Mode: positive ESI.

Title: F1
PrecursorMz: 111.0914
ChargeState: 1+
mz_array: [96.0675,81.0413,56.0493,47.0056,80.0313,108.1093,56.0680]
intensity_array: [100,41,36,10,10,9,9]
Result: The ion is C6H11N2+. Likely class: Azoles. RT = 9.5 min.
Annotated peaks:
- 56.0493: C3H6N+

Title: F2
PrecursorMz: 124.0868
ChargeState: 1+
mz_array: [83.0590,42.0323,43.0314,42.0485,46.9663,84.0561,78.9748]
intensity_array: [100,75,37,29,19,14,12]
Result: The ion is C6H10N3+. RT = 9.6 min.
Annotated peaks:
- 84.0561: C3H6N3+
- 83.0590: C4H7N2+
- 42.0323: C2H4N+

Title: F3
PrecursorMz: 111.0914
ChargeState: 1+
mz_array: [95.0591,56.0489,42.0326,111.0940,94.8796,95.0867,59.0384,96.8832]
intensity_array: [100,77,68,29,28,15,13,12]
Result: The ion is C6H11N2+. RT = 10.0 min.
Annotated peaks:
- 95.0591: C5H7N2+
- 56.0489: C3H6N+
- 42.0326: C2H4N+

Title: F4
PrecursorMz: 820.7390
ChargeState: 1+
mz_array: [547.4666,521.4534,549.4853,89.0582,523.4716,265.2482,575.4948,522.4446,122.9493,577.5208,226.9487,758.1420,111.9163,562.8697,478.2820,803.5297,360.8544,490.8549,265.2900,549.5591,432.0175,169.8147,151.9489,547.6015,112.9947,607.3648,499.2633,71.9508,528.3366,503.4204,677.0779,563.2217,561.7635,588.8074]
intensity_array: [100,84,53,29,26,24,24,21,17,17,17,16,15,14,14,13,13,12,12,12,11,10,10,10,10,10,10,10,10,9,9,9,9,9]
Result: Level 3: TG 48:2 | C51H94O6 | [M+NH4]+. Sum composition; the individual chains are not resolved. RT = 10.2 min.
Annotated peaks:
- 577.5208: C37H69O4+
- 549.5591: C37H73O2+
- 549.4853: C35H65O4+
- 547.4666: C35H63O4+
- 523.4716: C33H63O4+
- 521.4534: C33H61O4+
- 265.2900: C19H37+

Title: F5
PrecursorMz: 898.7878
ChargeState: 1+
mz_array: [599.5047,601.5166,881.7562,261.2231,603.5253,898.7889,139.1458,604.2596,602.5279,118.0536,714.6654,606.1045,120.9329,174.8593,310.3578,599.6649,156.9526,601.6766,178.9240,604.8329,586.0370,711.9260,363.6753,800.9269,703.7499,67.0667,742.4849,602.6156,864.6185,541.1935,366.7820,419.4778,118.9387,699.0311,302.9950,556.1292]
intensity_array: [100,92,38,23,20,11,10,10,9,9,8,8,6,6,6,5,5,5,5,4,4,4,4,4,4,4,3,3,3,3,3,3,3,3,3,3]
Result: Lipid: TG 54:5 (C57H100O6, [M+NH4]+). RT = 10.3 min.
Annotated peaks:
- 898.7889: C57H104NO6+ precursor
- 881.7562: C57H101O6+
- 602.5279: C35H72NO6+
- 601.5166: C39H69O4+
- 599.5047: C39H67O4+

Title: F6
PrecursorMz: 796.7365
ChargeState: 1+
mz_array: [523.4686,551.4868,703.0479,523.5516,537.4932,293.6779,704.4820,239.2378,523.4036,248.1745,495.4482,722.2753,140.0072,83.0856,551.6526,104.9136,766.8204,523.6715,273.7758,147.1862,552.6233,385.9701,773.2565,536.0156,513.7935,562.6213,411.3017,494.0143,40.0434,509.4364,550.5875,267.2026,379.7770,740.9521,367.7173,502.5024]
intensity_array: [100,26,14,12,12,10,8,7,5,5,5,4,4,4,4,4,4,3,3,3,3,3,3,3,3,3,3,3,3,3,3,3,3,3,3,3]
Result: The ion is C49H98NO6+. Likely class: Glycerolipids. RT = 10.5 min.
Annotated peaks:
- 523.4686: C33H63O4+
- 239.2378: C16H31O+

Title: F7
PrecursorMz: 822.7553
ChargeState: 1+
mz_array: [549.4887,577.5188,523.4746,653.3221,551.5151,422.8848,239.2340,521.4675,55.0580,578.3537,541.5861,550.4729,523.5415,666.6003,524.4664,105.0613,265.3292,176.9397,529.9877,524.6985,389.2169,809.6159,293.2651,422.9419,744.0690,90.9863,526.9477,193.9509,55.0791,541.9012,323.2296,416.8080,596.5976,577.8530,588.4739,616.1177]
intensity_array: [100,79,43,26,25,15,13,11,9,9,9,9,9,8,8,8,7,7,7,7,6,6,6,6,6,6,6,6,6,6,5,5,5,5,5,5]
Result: Level 3: TG 48:1 | C51H96O6 | [M+NH4]+. RT = 10.6 min.
Annotated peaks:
- 666.6003: C41H80NO5+
- 596.5976: C38H78NO3+
- 577.5188: C37H69O4+
- 549.4887: C35H65O4+
- 524.4664: C32H62NO4+
- 523.5415: C35H71O2+
- 239.2340: C16H31O+

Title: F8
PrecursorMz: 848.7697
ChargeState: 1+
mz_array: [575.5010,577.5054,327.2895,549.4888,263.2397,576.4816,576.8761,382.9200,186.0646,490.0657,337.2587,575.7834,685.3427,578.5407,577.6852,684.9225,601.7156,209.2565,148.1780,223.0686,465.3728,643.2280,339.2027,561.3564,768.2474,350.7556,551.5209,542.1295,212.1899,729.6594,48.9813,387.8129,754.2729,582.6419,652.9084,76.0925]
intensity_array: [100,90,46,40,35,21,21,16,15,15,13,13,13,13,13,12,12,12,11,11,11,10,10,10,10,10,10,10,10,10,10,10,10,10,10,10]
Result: The ion is C53H102NO6+. Likely class: Glycerolipids. RT = 10.7 min.
Annotated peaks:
- 575.5010: C37H67O4+
- 549.4888: C35H65O4+
- 465.3728: C32H49O2+
- 337.2587: C17H37O6+
- 327.2895: C20H39O3+

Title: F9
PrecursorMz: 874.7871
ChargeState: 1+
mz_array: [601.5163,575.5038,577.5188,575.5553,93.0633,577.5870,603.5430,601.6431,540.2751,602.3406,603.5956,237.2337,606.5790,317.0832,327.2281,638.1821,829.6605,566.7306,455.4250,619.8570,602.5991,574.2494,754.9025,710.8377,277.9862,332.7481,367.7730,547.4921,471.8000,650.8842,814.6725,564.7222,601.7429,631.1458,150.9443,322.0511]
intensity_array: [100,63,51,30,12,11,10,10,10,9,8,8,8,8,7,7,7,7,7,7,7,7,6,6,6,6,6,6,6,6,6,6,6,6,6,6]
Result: triacylglycerol; TG 52:3; C55H100O6; [M+NH4]+. RT = 10.7 min.
Annotated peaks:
- 606.5790: C39H76NO3+
- 601.5163: C39H69O4+
- 577.5870: C39H77O2+
- 577.5188: C37H69O4+
- 575.5038: C37H67O4+
- 547.4921: C32H67O6+
- 455.4250: C32H55O+
- 327.2281: C22H31O2+

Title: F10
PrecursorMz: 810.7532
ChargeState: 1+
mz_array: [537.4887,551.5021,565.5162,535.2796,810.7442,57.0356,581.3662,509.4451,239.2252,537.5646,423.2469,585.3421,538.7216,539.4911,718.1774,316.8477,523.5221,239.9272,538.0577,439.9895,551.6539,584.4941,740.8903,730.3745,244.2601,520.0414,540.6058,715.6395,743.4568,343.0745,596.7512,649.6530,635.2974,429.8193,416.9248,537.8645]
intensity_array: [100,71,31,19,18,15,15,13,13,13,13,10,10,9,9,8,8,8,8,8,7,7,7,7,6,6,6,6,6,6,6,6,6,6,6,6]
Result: Level 3: TG 47:0 | C50H96O6 | [M+NH4]+. Sum composition; the individual chains are not resolved. RT = 10.8 min.
Annotated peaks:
- 810.7442: C50H100NO6+ precursor
- 565.5162: C36H69O4+
- 551.5021: C35H67O4+
- 537.4887: C34H65O4+

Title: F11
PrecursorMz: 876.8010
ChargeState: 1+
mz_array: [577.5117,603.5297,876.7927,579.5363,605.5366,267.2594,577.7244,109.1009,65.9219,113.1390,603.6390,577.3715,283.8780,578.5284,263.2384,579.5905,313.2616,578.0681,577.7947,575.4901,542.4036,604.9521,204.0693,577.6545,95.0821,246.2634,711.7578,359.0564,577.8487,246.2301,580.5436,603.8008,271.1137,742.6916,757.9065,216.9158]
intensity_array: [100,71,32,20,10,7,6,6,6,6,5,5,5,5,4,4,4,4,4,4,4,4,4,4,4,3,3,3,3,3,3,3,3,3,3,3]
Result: triacylglycerol; TG 52:2; C55H102O6; [M+NH4]+. Only the total of carbons and double bonds is known. RT = 11.1 min.
Annotated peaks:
- 876.7927: C55H106NO6+ precursor
- 603.6390: C42H83O+
- 603.5297: C39H71O4+
- 579.5363: C37H71O4+
- 109.1009: C8H13+

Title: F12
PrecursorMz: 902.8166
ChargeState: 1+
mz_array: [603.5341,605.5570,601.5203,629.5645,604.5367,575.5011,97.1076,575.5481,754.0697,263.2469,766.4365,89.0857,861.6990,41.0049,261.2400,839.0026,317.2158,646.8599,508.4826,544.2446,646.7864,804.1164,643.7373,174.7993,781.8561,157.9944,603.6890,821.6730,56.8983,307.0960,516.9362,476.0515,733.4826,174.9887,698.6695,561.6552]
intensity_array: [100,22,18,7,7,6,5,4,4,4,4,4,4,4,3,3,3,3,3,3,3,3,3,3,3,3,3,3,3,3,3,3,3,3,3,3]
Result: [M+NH4]+ of TG 54:3, C57H104O6 (rule-based lipid annotation). Only the total of carbons and double bonds is known. RT = 11.1 min.
Annotated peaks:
- 629.5645: C38H77O6+
- 603.5341: C39H71O4+
- 601.5203: C39H69O4+
- 575.5011: C37H67O4+

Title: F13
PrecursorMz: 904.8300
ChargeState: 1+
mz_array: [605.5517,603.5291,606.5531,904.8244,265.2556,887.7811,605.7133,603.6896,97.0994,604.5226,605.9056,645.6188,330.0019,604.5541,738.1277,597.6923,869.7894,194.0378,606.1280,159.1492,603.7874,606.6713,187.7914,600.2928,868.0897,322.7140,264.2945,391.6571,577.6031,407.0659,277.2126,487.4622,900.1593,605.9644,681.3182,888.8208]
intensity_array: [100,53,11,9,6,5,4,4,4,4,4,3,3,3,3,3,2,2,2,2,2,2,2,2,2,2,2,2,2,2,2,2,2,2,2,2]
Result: [M+NH4]+ of TG 54:2, C57H106O6 (rule-based lipid annotation). RT = 11.4 min.
Annotated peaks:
- 904.8244: C57H110NO6+ precursor
- 605.5517: C39H73O4+
- 603.5291: C39H71O4+

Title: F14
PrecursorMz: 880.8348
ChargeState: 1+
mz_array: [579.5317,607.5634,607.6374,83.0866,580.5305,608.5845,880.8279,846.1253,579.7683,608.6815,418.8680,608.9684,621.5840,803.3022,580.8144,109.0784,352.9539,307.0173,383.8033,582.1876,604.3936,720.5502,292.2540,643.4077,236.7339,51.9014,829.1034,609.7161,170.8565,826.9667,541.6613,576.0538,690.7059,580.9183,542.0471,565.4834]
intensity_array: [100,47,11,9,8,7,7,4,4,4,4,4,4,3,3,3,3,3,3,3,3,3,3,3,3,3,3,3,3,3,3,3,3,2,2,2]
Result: [M+NH4]+ of TG 52:0, C55H106O6 (rule-based lipid annotation). Sum composition; the individual chains are not resolved. RT = 11.7 min.
Annotated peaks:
- 880.8279: C55H110NO6+ precursor
- 607.6374: C41H83O2+
- 607.5634: C39H75O4+
- 580.5305: C36H70NO4+
- 579.5317: C37H71O4+

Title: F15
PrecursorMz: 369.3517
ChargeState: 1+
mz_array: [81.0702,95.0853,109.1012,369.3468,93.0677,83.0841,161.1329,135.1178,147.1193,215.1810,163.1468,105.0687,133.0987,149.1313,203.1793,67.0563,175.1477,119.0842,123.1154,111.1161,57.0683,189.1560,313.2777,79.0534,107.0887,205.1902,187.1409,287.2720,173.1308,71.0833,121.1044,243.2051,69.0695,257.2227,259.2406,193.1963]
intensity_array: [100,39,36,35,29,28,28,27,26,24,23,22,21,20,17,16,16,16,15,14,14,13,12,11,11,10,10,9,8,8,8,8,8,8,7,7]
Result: The ion is C27H45+. Likely class: Steroids and steroid derivatives. RT = 11.8 min.
Annotated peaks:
- 369.3468: C27H45+ precursor
- 287.2720: C21H35+
- 259.2406: C19H31+
- 203.1793: C15H23+
- 175.1477: C13H19+
- 173.1308: C13H17+
- 163.1468: C12H19+
- 161.1329: C12H17+
- 149.1313: C11H17+
- 123.1154: C9H15+
- 119.0842: C9H11+
- 111.1161: C8H15+
- 109.1012: C8H13+
- 105.0687: C8H9+
- 95.0853: C7H11+
- 83.0841: C6H11+
- 81.0702: C6H9+
- 79.0534: C6H7+
- 69.0695: C5H9+
- 57.0683: C4H9+

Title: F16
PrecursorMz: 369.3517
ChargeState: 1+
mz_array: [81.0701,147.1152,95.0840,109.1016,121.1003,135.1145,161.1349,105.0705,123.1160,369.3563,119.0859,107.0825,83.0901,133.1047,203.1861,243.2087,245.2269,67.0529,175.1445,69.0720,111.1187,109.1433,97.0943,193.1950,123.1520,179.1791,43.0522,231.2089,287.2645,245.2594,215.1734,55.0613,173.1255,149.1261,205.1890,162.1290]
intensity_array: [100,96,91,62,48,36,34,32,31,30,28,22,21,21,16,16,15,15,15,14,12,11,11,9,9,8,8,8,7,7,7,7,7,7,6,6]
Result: The ion is C27H45+. Likely class: Steroids and steroid derivatives. RT = 12.4 min.
Annotated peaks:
- 245.2269: C18H29+
- 243.2087: C18H27+
- 231.2089: C17H27+
- 193.1950: C14H25+
- 179.1791: C13H23+
- 147.1152: C11H15+
- 123.1160: C9H15+
- 121.1003: C9H13+
- 119.0859: C9H11+
- 109.1016: C8H13+
- 105.0705: C8H9+
- 95.0840: C7H11+
- 81.0701: C6H9+
- 67.0529: C5H7+

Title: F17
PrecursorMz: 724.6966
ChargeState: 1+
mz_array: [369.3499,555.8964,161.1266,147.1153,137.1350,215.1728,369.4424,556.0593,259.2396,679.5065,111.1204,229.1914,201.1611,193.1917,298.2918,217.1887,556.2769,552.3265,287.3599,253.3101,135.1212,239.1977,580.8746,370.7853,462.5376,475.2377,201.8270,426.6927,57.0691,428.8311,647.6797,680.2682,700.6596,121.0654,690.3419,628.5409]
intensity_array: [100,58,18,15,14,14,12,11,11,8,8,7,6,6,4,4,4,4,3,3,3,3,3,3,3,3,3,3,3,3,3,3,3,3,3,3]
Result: Lipid: CE 22:1 (C49H86O2, [M+NH4]+). The chain is known only by its carbons and double bonds. RT = 12.5 min.
Annotated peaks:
- 369.3499: C27H45+
- 259.2396: C19H31+
- 147.1153: C11H15+

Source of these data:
Preparation in this study: Urine frozen at -80 C; analysed by Q-TOF LC-MS/MS in positive mode; pooled group samples injected at two volumes.
Sample: method: Q-TOF LC-MS/MS positive mode; run type: pooled QC
Title: Metabolomics Workbench ST000329 - GNPS - Minimal change disease and focal segmental sclerosis in urine
MassIVE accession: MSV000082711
